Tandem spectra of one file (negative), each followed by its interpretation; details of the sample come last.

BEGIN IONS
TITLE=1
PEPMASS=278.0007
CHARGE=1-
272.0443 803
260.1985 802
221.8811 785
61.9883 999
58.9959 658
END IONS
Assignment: Unknown. RT = 16.7 min Energy setting: 77.

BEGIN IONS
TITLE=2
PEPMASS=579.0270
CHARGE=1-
402.9968 158
401.0624 19
384.9836 82
380.3842 21
345.3035 20
323.0280 57 C9H12N2O9P-
305.0199 61 C7H15O9P2-
290.9692 20
272.9572 67 C5H7O9P2-
254.9932 59
158.9256 328
111.0202 116 C4H3N2O2-
96.9698 83 H2O4P-
78.9591 999 O3P-
END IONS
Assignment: [M-H]- of Uridine 5'-diphosphoglucuronic acid (C15H22N2O18P2); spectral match. O=C(O)C1OC(OP(=O)(O)OP(=O)(O)OCC2OC(n3ccc(O)nc3=O)C(O)C2O)C(O)C(O)C1O A positional isomer or stereoisomer could give the same spectrum. RT = 14.8 min Energy setting: 77.

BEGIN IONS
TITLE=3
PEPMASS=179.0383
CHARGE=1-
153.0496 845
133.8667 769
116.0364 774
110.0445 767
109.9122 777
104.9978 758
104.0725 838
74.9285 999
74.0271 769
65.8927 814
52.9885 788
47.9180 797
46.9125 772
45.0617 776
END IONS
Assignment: Not annotated. RT = 18.6 min Energy setting: 77.

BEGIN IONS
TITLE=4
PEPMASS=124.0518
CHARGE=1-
124.0521 288 C5H6N3O- precursor
82.0410 741 C3H4N3- (loss of C2H2O)
82.0299 486 C4H4NO- (loss of CH2N2)
65.0147 191 C3HN2- (loss of C2H5NO)
48.0314 102
41.9987 127 CNO- (loss of C4H6N2)
41.0146 999
END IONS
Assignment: Composition C5H6N3O-; not identified further. Confidence 1.00. RT = 19.5 min Energy setting: 77.

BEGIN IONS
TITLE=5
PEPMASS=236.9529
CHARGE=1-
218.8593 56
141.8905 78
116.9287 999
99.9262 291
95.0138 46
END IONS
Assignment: No annotation. RT = 15.5 min Energy setting: 77.

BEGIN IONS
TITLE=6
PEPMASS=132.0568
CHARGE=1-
132.0572 999 C7H6N3- precursor
91.0300 573 C5H3N2- (loss of C2H3N)
88.0770 117
67.0305 247 C3H3N2- (loss of C4H3N)
END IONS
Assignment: Ion C7H6N3-, likely [M-H]- of C7H7N3; structure open. Confidence 0.91. RT = 19.1 min Energy setting: 77.

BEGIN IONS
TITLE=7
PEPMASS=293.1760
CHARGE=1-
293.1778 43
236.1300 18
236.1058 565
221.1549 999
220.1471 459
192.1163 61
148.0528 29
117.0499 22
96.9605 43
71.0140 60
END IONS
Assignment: Unassigned. RT = 18.8 min Energy setting: 77.

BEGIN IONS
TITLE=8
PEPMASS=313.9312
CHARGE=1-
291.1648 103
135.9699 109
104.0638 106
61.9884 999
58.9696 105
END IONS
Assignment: Not annotated. RT = 15.6 min Energy setting: 77.

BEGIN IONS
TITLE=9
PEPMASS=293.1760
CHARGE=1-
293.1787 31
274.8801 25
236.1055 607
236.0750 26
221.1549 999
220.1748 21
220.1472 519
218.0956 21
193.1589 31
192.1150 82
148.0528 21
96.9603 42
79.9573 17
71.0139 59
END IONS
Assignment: Unassigned. RT = 19.5 min Energy setting: 77.

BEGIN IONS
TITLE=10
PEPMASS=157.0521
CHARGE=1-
157.0523 821 C8H5N4- precursor
130.0415 999 C7H4N3- (loss of HCN)
115.0306 423
101.8794 233
83.9516 236
65.0146 402 C3HN2- (loss of C5H4N2)
59.0140 911
END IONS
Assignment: Ion C8H5N4-, likely [M-H]- of C8H6N4; structure open. Confidence 0.92. RT = 20.0 min Energy setting: 77.
Candidates for C8H6N4 [M-H]-, with the chance of each: [3-(cyanoamino)phenyl]cyanamide, N#CNc1cccc(NC#N)c1 6%; [2-(cyanoamino)phenyl]cyanamide, N#CNc1ccccc1NC#N 6%; quinoxaline-2,3-diimine, N=C1N=c2ccccc2=NC1=N 5%; [4-(cyanoamino)phenyl]cyanamide, N#CNc1ccc(NC#N)cc1 4%; other 79%

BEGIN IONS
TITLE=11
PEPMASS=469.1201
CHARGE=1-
187.0250 337 C7H7O6-
187.0040 16
143.0352 150 C6H7O4-
141.0889 14
125.0246 999 C6H5O3-
115.0409 19
113.0246 50 C5H5O3-
99.0454 296 C5H7O2-
85.0298 33
81.0349 28
65.9969 14
59.9657 15
59.0140 21
END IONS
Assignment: Best ion formula, uncertain: C17H25O15-. Likely class: Organooxygen compounds. Confidence 0.81. RT = 14.0 min Energy setting: 77.

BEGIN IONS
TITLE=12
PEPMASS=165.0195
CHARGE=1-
128.0774 140
121.0300 999 C7H5O2- (loss of CO2)
77.0402 150 C6H5- (loss of C2O4)
46.9639 129
END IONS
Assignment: Ion C8H5O4-, likely [M-H]- of C8H6O4; structure open. Confidence 0.99. RT = 16.2 min Energy setting: 77.
Candidates for C8H6O4 [M-H]-, with the chance of each: Terephthalic acid, O=C(O)c1ccc(C(=O)O)cc1 36%; O=C(O)c1ccc(O)cc(=O)c1 (in silico) 3%; other 61%

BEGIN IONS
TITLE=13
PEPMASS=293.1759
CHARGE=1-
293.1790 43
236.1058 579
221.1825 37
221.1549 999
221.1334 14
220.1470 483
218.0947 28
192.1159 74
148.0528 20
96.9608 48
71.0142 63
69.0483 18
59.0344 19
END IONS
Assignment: Unknown. RT = 18.9 min Energy setting: 77.

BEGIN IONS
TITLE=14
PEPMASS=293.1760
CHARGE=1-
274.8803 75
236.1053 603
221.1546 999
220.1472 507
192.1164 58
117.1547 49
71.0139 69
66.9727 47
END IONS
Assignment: Not annotated. RT = 18.3 min Energy setting: 77.

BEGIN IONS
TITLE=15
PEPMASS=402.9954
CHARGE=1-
322.2139 91
158.9259 330
111.0204 184 C4H3N2O2-
78.9590 999 O3P-
END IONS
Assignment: [M-H]- of C9H14N2O12P2: Uridine 5'-diphosphate, O=c1ccn(C2OC(COP(=O)(O)OP(=O)(O)O)C(O)C2O)c(=O)[nH]1, or an isomer much like it. Likely class: Pyrimidine nucleotides. Confidence 0.97. RT = 14.8 min Energy setting: 77.
Candidates for C9H14N2O12P2 [M-H]-, with the chance of each: Uridine 5'-diphosphate, O=c1ccn(C2OC(COP(=O)(O)OP(=O)(O)O)C(O)C2O)c(=O)[nH]1 44%; other 56%

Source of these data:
Sample origin: Escherichia coli
Mass spectrometer: Thermo Orbitrap Exploris 240
Sample metadata: material: bacterial cell pellet; time: 0 h; strain: clinical isolate; dose: 4x MIC
Title: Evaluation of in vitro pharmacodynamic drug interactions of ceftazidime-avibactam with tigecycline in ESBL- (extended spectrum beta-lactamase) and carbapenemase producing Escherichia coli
